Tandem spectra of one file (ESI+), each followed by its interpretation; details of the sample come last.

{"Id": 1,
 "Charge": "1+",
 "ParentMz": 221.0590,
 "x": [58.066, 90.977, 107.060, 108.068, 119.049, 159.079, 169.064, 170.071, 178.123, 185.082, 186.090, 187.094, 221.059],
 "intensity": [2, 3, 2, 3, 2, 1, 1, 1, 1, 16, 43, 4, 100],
 "assignment": ["", "", "C6H7N2+", "", "", "", "", "", "", "C10H9N4+ loss of HCl", "C10H10N4+•", "", "C10H10ClN4+ precursor"]}
Interpretation: C10H10ClN4+; most likely C10H9ClN4 as [M+H]+. No structure assigned. Estimated probability 0.92. RT 0.8 min.
Chance of each structure for C10H9ClN4 [M+H]+: 4-N-(5-chloropyrimidin-2-yl)benzene-1,4-diamine, Nc1ccc(Nc2ncc(Cl)cn2)cc1 (27%) | Nc1ccc(Nc2nccc(Cl)n2)cc1 (in silico) (12%) | 4-N-(6-chloropyridazin-3-yl)benzene-1,4-diamine, Nc1ccc(Nc2ccc(Cl)nn2)cc1 (3%) | other (58%)

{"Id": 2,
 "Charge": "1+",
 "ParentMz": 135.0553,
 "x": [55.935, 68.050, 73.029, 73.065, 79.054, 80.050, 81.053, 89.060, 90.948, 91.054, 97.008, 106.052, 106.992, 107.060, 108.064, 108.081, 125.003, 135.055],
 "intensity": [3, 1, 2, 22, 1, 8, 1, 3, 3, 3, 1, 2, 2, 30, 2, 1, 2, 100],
 "assignment": ["", "", "", "", "", "C5H6N+ loss of C2HNO", "", "", "", "", "", "", "", "C6H7N2+ loss of CO", "", "", "", "C7H7N2O+ precursor"]}
Interpretation: Ion formula C7H7N2O+; adduct and structure open. Estimated probability 1.00. RT 0.8 min.

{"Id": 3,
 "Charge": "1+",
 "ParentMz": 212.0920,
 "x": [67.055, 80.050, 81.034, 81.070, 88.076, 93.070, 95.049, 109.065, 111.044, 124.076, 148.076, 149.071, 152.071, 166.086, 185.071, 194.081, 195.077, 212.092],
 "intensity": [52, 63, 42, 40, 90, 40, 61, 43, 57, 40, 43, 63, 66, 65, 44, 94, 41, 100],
 "assignment": ["C5H7+", "C5H6N+", "C5H5O+", "C6H9+", "C4H10NO+", "C7H9+", "C6H7O+", "C7H9O+", "C6H7O2+", "C7H10NO+ loss of C3H4O3", "C9H10NO+ loss of CH2O2 + H2O", "", "C8H10NO2+ loss of C2H4O2", "C9H12NO2+ loss of CH2O2", "", "C10H12NO3+ loss of H2O", "", "C10H14NO4+ precursor"]}
Interpretation: C10H14NO4+; most likely C10H13NO4 as [M+H]+. No structure assigned. Estimated probability 0.77. RT 1.2 min.
Chance of each structure for C10H13NO4 [M+H]+: Farinomalein, CC(C)C1=CC(=O)N(CCC(=O)O)C1=O (6%) | CC12C(=O)N(O)C(=O)C1(C)C1CCC2O1 (3%) | O=C(O)CCC12CCC(=O)N1C(=O)CC2 (3%) | other (88%)

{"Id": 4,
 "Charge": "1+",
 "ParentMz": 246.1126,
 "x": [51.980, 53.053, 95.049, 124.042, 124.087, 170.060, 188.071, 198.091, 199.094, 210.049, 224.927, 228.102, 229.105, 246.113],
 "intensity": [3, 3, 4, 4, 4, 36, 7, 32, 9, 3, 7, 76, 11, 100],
 "assignment": ["", "", "C6H7O+", "", "", "C11H8NO+ loss of C3H8O2", "C11H10NO2+ loss of C3H6O", "C13H12NO+ loss of CH4O2", "", "", "", "C14H14NO2+ loss of H2O", "", "C14H16NO3+ precursor"]}
Interpretation: Ion formula C14H16NO3+; adduct and structure open. Estimated probability 1.00. RT 1.3 min.

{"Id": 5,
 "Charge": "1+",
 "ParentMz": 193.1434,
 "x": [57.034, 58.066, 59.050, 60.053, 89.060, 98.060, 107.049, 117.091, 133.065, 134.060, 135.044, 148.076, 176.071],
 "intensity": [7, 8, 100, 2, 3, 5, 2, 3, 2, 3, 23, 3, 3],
 "assignment": ["C3H5O+", "", "C3H7O+", "", "", "", "", "", "", "", "", "", ""]}
Interpretation: C9H21O4+; most likely C9H20O4 as [M+H]+. No structure assigned. Estimated probability 0.97. RT 2.0 min.
Chance of each structure for C9H20O4 [M+H]+: 2-[2-(2-hydroxypropoxy)propoxy]propan-1-ol, CC(O)COC(C)COC(C)CO (34%) | 3-[3-(3-hydroxypropoxy)propoxy]propan-1-ol, OCCCOCCCOCCCO (28%) | 1-[2-(2-hydroxypropoxy)propoxy]propan-2-ol, CC(O)COCC(C)OCC(C)O (5%) | other (33%)

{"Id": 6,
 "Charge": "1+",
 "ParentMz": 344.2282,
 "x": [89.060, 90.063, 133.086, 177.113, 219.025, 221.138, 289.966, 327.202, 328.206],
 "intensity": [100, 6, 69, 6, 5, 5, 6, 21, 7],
 "assignment": ["C4H9O2+", "", "C6H13O3+", "C8H17O4+", "", "", "", "C14H31O8+ loss of NH3", ""]}
Interpretation: heptaethylene glycol, OCCOCCOCCOCCOCCOCCOCCO or a close isomer (C14H30O8, [M+NH4]+). Estimated probability 0.97. RT 2.1 min.
Chance of each structure for C14H30O8 [M+NH4]+: heptaethylene glycol, OCCOCCOCCOCCOCCOCCOCCO (48%) | other (52%)

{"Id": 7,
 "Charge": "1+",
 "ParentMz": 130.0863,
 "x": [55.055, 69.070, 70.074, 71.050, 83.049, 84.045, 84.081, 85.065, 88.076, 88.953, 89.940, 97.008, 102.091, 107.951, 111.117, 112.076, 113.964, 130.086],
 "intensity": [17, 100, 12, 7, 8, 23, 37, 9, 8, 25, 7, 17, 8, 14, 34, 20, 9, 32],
 "assignment": ["C4H7+ loss of C2H5NO2", "C5H9+ loss of CH3NO2", "", "C4H7O+ loss of C2H5NO", "C5H7O+ loss of CH5NO", "C4H6NO+ loss of C2H6O", "C5H10N+ loss of CH2O2", "C5H9O+ loss of CH3NO", "C4H10NO+ loss of C2H2O", "", "", "", "C5H12NO+ loss of CO", "", "", "C6H10NO+ loss of H2O", "", "C6H12NO2+ precursor"]}
Interpretation: Ion formula C6H12NO2+; adduct and structure open. Estimated probability 0.99. RT 2.1 min.

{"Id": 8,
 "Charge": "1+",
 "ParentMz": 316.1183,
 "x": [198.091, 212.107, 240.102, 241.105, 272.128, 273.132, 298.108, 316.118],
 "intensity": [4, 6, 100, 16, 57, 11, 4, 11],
 "assignment": ["C13H12NO+", "C14H14NO+", "C15H14NO2+ loss of C2H4O3", "", "C16H18NO3+ loss of CO2", "", "", "C17H18NO5+ precursor"]}
Interpretation: Ion formula probably C17H18NO5+. Estimated probability 0.52. RT 2.1 min.

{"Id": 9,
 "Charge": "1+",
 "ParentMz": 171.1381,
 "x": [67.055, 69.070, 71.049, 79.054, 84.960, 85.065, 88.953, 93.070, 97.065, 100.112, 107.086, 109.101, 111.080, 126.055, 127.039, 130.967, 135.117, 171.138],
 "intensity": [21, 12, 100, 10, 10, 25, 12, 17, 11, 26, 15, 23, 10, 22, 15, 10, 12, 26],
 "assignment": ["C5H7+", "C5H9+", "C4H7O+", "C6H7+ loss of C4H12O2", "", "C5H9O+ loss of C5H10O", "", "C7H9+ loss of C3H10O2", "C6H9O+ loss of C4H10O", "", "C8H11+ loss of C2H8O2", "C8H13+ loss of C2H6O2", "C7H11O+ loss of C3H8O", "", "", "", "C10H15+ loss of 2 H2O", "C10H19O2+ precursor"]}
Interpretation: C10H19O2+; most likely C10H18O2 as [M+H]+. No structure assigned. Estimated probability 0.93. RT 2.2 min.

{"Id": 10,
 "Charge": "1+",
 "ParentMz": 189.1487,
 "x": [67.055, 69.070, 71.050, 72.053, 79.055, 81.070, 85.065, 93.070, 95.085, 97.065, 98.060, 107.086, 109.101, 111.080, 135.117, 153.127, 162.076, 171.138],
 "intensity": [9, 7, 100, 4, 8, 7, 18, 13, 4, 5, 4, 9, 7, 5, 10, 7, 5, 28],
 "assignment": ["C5H7+", "C5H9+", "C4H7O+", "", "C6H7+", "C6H9+", "C5H9O+", "C7H9+ loss of C3H12O3", "", "C6H9O+ loss of C4H12O2", "", "C8H11+ loss of C2H10O3", "C8H13+ loss of C2H8O3", "C7H11O+ loss of C3H10O2", "C10H15+ loss of 3 H2O", "C10H17O+ loss of 2 H2O", "", "C10H19O2+ loss of H2O"]}
Interpretation: C10H21O3+; most likely C10H20O3 as [M+H]+. No structure assigned. Estimated probability 0.95. RT 2.3 min.

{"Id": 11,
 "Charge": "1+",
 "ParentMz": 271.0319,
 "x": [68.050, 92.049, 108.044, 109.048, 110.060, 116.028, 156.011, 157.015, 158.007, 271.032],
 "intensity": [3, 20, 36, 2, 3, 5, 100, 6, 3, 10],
 "assignment": ["", "C6H6N+ (piece *c1ccc(N)cc1)", "C6H6NO+", "", "C6H8NO+", "C3H6N3S+", "C6H6NO2S+ (piece *S(=O)(=O)c1ccc(N)cc1)", "", "", "C9H11N4O2S2+ precursor"]}
Interpretation: Putatively sulfamethizole (C9H10N4O2S2, [M+H]+): Cc1nnc(NS(=O)(=O)c2ccc(N)cc2)s1. RT 2.3 min.

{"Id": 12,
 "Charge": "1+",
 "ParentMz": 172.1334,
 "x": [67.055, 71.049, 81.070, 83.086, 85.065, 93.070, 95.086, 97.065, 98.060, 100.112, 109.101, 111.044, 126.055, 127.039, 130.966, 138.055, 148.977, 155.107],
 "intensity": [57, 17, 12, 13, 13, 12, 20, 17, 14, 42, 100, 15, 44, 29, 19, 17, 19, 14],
 "assignment": ["C5H7+", "C4H7O+", "C6H9+ loss of C3H9NO2", "C6H11+ loss of C3H7NO2", "C5H9O+ loss of C4H9NO", "C7H9+ loss of C2H9NO2", "C7H11+ loss of C2H7NO2", "C6H9O+ loss of C3H9NO", "C5H8NO+ loss of C4H10O", "C6H14N+ loss of C3H4O2", "C8H13+ loss of CH5NO2", "", "", "", "", "", "", "C9H15O2+ loss of NH3"]}
Interpretation: Ion formula C9H18NO2+; adduct and structure open. Estimated probability 1.00. RT 2.4 min.
Chance of each structure for C9H17NO2 [M+H]+: gabapentin, NCC1(CC(=O)O)CCCCC1 (20%) | other (80%)

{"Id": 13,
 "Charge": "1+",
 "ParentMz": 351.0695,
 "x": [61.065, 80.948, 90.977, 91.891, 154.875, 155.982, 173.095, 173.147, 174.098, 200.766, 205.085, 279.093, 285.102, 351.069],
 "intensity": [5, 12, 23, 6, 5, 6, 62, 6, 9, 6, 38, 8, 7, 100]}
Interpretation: No annotation. RT 2.4 min.

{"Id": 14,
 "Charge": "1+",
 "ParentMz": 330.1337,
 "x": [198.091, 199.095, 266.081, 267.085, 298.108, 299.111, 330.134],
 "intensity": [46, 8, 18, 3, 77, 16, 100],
 "assignment": ["C13H12NO+", "", "C16H12NO3+ loss of C2H8O2", "", "C17H16NO4+ loss of CH4O", "", "C18H20NO5+ precursor"]}
Interpretation: C18H20NO5+; most likely C18H19NO5 as [M+H]+. No structure assigned. Estimated probability 0.91. RT 2.5 min.

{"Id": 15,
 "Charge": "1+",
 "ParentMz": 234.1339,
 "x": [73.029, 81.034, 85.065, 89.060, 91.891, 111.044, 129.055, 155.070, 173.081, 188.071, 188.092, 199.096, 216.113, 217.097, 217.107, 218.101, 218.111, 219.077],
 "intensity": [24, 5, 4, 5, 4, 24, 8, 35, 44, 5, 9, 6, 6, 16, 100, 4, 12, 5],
 "assignment": ["C3H5O2+", "C5H5O+", "C5H9O+", "C4H9O2+", "", "C6H7O2+", "C6H9O3+", "C8H11O3+ loss of C2H9NO2", "C8H13O4+ loss of C2H7NO", "", "C8H14NO4+ loss of C2H6O", "C10H15O4+ loss of H2O + NH3", "", "", "C10H17O5+ loss of NH3", "", "", ""]}
Interpretation: Ion formula C10H20NO5+; adduct and structure open. Estimated probability 1.00. RT 2.5 min.

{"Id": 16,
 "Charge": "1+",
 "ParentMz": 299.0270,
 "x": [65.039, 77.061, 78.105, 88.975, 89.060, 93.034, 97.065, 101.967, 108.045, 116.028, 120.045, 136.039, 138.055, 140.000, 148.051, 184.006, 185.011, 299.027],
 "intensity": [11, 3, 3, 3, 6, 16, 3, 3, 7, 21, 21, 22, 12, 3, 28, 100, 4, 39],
 "assignment": ["C5H5+", "", "", "", "", "C6H5O+", "", "", "C6H6NO+", "C3H6N3S+", "C7H6NO+", "C7H6NO2+", "C7H8NO2+", "", "C7H6N3O+", "C7H6NO3S+", "", "C10H11N4O3S2+ precursor"]}
Interpretation: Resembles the [M+H]+ spectrum of sulfamethizole (Cc1nnc(NS(=O)(=O)c2ccc(N)cc2)s1, m/z 271.0318); the precursor differs by +CO. Formula C10H10N4O3S2, [M+H]+. The link is tentative. RT 2.5 min.

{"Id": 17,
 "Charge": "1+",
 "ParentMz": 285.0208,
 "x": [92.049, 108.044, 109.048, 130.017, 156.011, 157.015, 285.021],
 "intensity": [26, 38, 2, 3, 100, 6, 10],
 "assignment": ["C6H6N+", "C6H6NO+", "", "C4H5ClN3+", "C6H6NO2S+", "", "C10H10ClN4O2S+ precursor"]}
Interpretation: Putatively Sulfachloropyridazine (C10H9ClN4O2S, [M+H]+): Nc1ccc(S(=O)(=O)Nc2ccc(Cl)nn2)cc1 The spectrum does not separate it from Sulfaclozine (Nc1ccc(S(=O)(=O)Nc2cncc(Cl)n2)cc1). RT 2.6 min.

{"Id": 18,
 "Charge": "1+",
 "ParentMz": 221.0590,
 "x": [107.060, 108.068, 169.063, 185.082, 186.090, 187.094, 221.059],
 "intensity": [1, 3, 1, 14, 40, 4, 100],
 "assignment": ["", "", "", "C10H9N4+ loss of HCl", "C10H10N4+•", "", "C10H10ClN4+ precursor"]}
Interpretation: C10H10ClN4+; most likely C10H9ClN4 as [M+H]+. No structure assigned. Estimated probability 0.98. RT 2.6 min.
Chance of each structure for C10H9ClN4 [M+H]+: 4-N-(6-chloropyridazin-3-yl)benzene-1,4-diamine, Nc1ccc(Nc2ccc(Cl)nn2)cc1 (29%) | 4-N-(5-chloropyrimidin-2-yl)benzene-1,4-diamine, Nc1ccc(Nc2ncc(Cl)cn2)cc1 (4%) | Nc1ccc(Nc2nccc(Cl)n2)cc1 (in silico) (3%) | other (64%)

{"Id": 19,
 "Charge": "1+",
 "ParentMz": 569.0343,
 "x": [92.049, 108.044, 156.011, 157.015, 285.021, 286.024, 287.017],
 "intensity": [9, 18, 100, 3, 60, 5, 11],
 "assignment": ["C6H6N+", "C6H6NO+", "", "", "", "", ""]}
Interpretation: Ion formula C20H19Cl2N8O4S2+; adduct and structure open. Likely class: Benzene and substituted derivatives. Estimated probability 1.00. RT 2.6 min.

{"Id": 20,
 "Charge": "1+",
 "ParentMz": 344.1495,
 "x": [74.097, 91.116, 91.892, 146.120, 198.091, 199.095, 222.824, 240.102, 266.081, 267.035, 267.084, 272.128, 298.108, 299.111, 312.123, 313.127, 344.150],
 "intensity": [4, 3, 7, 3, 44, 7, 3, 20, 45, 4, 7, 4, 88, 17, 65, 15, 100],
 "assignment": ["C4H12N+", "", "", "", "C13H12NO+", "", "", "C15H14NO2+", "C16H12NO3+ loss of C3H10O2", "", "", "C16H18NO3+ loss of C3H4O2", "C17H16NO4+ loss of C2H6O", "", "C18H18NO4+ loss of CH4O", "", "C19H22NO5+ precursor"]}
Interpretation: C19H22NO5+; most likely C19H21NO5 as [M+H]+. No structure assigned. Estimated probability 0.91. RT 2.7 min.

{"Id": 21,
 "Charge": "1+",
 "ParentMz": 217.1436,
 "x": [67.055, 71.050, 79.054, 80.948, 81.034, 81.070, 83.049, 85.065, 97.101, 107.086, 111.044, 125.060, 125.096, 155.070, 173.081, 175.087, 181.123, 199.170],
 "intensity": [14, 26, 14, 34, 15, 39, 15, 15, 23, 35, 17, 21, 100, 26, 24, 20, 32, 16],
 "assignment": ["C5H7+", "C4H7O+", "C6H7+", "", "C5H5O+", "C6H9+", "C5H7O+", "C5H9O+", "C7H13+", "C8H11+", "C6H7O2+", "", "C8H13O+ loss of C3H8O3", "C8H11O3+ loss of C3H10O", "C8H13O4+ loss of C3H8", "", "C11H17O2+ loss of 2 H2O", ""]}
Interpretation: C11H21O4+; most likely C11H20O4 as [M+H]+. No structure assigned. Likely class: Oxolanes. Estimated probability 0.89. RT 2.8 min.
Chance of each structure for C11H20O4 [M+H]+: CCC(O)CC1CCC(C(C)C(=O)O)O1 (21%) | CC(O)C(C)C1CCC(C(C)C(=O)O)O1 (in silico) (9%) | 4,6-dihydroxy-3,5,7,8-tetramethyloxocan-2-one, CC1OC(=O)C(C)C(O)C(C)C(O)C1C (5%) | 4-hydroxy-7-[(2R)-2-hydroxybutyl]-3-methyloxepan-2-one, CCC(O)CC1CCC(O)C(C)C(=O)O1 (3%) | other (62%)

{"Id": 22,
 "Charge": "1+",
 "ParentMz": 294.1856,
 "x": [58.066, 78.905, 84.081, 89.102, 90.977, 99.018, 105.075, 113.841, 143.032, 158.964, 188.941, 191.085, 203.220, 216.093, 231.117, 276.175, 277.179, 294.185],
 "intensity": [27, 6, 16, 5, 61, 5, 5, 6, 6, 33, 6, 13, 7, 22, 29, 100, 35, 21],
 "assignment": ["C3H8N+", "", "C5H10N+", "", "", "", "", "", "", "", "", "C15H11+", "", "C17H12+•", "C18H15+ loss of C2H9NO", "C20H22N+ loss of H2O", "", "C20H24NO+ precursor"]}
Interpretation: C20H24NO+; most likely C20H23NO as [M+H]+. No structure assigned. Estimated probability 0.96. RT 2.9 min.
Chance of each structure for C20H23NO [M+H]+: E-10-Hydroxyamitriptyline, CN(C)CCC=C1c2ccccc2CC(O)c2ccccc21 (30%) | CN(C)CCCC1(O)c2ccccc2C=Cc2ccccc21 (14%) | CN(C)CCCC1(O)C=c2ccccc2=Cc2ccccc21 (6%) | other (50%)

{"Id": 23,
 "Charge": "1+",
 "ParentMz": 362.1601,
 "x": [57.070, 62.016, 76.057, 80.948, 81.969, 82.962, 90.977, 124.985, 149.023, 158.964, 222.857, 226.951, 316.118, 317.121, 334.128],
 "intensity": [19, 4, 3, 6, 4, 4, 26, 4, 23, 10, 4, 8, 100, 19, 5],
 "assignment": ["C4H9+", "", "", "", "", "", "", "", "C8H5O3+", "", "", "", "C17H18NO5+ loss of C2H6O", "", "C17H20NO6+ loss of C2H4"]}
Interpretation: C19H24NO6+; most likely C19H23NO6 as [M+H]+. No structure assigned. Estimated probability 0.91. RT 3.0 min.

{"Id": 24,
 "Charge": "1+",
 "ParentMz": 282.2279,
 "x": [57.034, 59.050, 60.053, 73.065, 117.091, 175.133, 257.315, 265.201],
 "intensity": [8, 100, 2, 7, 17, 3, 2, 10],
 "assignment": ["C3H5O+", "C3H7O+", "", "C4H9O+", "C6H13O2+", "", "", "C13H29O5+ loss of NH3"]}
Interpretation: C13H32NO5+; most likely C13H28O5 as [M+NH4]+. No structure assigned. Estimated probability 0.98. RT 3.0 min.
Chance of each structure for C13H28O5 [M+NH4]+: 3-[3-[3-(3-methoxypropoxy)propoxy]propoxy]propan-1-ol, COCCCOCCCOCCCOCCCO (10%) | COCC(C)OCC(C)OCC(C)OCC(C)O (6%) | other (84%)

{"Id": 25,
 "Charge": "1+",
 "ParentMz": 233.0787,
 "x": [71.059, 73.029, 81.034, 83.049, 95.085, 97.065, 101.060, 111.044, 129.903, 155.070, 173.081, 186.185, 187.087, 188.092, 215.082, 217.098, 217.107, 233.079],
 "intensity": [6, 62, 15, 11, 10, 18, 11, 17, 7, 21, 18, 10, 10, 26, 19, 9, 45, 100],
 "assignment": ["", "C3H5O2+", "C5H5O+", "C5H7O+", "C7H11+", "C6H9O+", "C5H9O2+", "C6H7O2+", "", "C8H11O3+ loss of C3H3NaO", "C8H13O4+ loss of C3HNa", "", "", "", "", "", "", "C11H14NaO4+ precursor"]}
Interpretation: Ion formula C11H14NaO4+; adduct and structure open. This ion alone may not settle the call. Estimated probability 0.96. RT 3.0 min.

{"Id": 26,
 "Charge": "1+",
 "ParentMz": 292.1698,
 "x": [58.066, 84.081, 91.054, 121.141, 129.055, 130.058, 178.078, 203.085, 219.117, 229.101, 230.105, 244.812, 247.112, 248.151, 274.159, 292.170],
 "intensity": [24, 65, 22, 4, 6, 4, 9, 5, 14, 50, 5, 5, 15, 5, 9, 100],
 "assignment": ["C3H8N+", "C5H10N+", "C7H7+", "", "", "", "C14H10+•", "C16H11+ loss of C4H11NO", "C17H15+ loss of C3H7NO", "C18H13+ loss of C2H9NO", "", "", "C18H15O+ loss of C2H7N", "", "C20H20N+ loss of H2O", "C20H22NO+ precursor"]}
Interpretation: C20H22NO+; most likely C20H21NO as [M+H]+. No structure assigned. Estimated probability 0.89. RT 3.1 min.
Chance of each structure for C20H21NO [M+H]+: CN(C)CCC=C1c2ccccc2C2OC2c2ccccc21 (24%) | CN(C)CCC=C1c2ccccc2CC(=O)c2ccccc21 (in silico) (14%) | other (62%)

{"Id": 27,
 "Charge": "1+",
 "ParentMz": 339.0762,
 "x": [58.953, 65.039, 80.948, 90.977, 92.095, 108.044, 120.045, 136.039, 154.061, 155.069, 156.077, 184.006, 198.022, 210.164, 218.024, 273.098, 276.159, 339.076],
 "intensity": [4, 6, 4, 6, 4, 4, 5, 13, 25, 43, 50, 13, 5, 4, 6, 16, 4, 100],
 "assignment": ["", "C5H5+", "", "", "", "C6H6NO+", "C7H6NO+", "C7H6NO2+", "C6H8N3O2+", "C6H9N3O2+•", "C6H10N3O2+", "C7H6NO3S+", "C8H8NO3S+", "", "C6H8N3O4S+", "C13H13N4O3+ loss of H2O2S", "", "C13H15N4O5S+ precursor"]}
Interpretation: C13H15N4O5S+; most likely C13H14N4O5S as [M+H]+. No structure assigned. Likely class: Benzene and substituted derivatives. Estimated probability 0.97. RT 3.1 min.
Chance of each structure for C13H14N4O5S [M+H]+: COc1cc(NS(=O)(=O)c2ccc(NC=O)cc2)nc(OC)n1 (49%) | COc1cc(OC)nc(NS(=O)(=O)c2ccc(NC=O)cc2)n1 (in silico) (6%) | other (45%)

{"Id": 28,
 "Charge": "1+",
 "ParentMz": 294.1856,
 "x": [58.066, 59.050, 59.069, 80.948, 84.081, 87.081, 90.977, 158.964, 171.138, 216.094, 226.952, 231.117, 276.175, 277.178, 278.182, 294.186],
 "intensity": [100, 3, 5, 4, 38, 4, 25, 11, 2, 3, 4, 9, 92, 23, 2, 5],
 "assignment": ["C3H8N+", "", "", "", "C5H10N+", "", "", "", "", "", "", "C18H15+ loss of C2H9NO", "C20H22N+ loss of H2O", "", "", "C20H24NO+ precursor"]}
Interpretation: C20H24NO+; most likely C20H23NO as [M+H]+. No structure assigned. Likely class: Dibenzocycloheptenes. Estimated probability 0.97. RT 3.4 min.
Chance of each structure for C20H23NO [M+H]+: E-10-Hydroxyamitriptyline, CN(C)CCC=C1c2ccccc2CC(O)c2ccccc21 (30%) | CN(C)CCCC1(O)c2ccccc2C=Cc2ccccc21 (14%) | CN(C)CCCC1(O)C=c2ccccc2=Cc2ccccc21 (6%) | other (50%)

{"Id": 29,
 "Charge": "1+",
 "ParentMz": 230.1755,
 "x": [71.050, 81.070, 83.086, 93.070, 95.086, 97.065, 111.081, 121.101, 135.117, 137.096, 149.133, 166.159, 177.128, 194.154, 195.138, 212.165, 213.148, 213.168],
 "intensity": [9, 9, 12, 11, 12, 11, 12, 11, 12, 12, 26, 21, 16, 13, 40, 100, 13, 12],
 "assignment": ["C4H7O+", "C6H9+", "C6H11+", "C7H9+", "C7H11+", "C6H9O+", "C7H11O+", "C9H13+", "C10H15+ loss of C2H9NO3", "C9H13O+ loss of C3H11NO2", "C11H17+ loss of CH7NO3", "C11H20N+ loss of CH2O2 + H2O", "C12H17O+ loss of 2 H2O + NH3", "C12H20NO+ loss of 2 H2O", "C12H19O2+ loss of H2O + NH3", "C12H22NO2+ loss of H2O", "C12H21O3+ loss of NH3", ""]}
Interpretation: C12H24NO3+; most likely C12H23NO3 as [M+H]+. No structure assigned. Estimated probability 0.93. RT 3.4 min.
Chance of each structure for C12H23NO3 [M+H]+: 12-amino-12-oxododecanoic acid, NC(=O)CCCCCCCCCCC(=O)O (in silico) (21%) | other (79%)

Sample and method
Mass spectrometer: Q Exactive
Run details: run type: pooled QC; method: pooled QC mix
Accession: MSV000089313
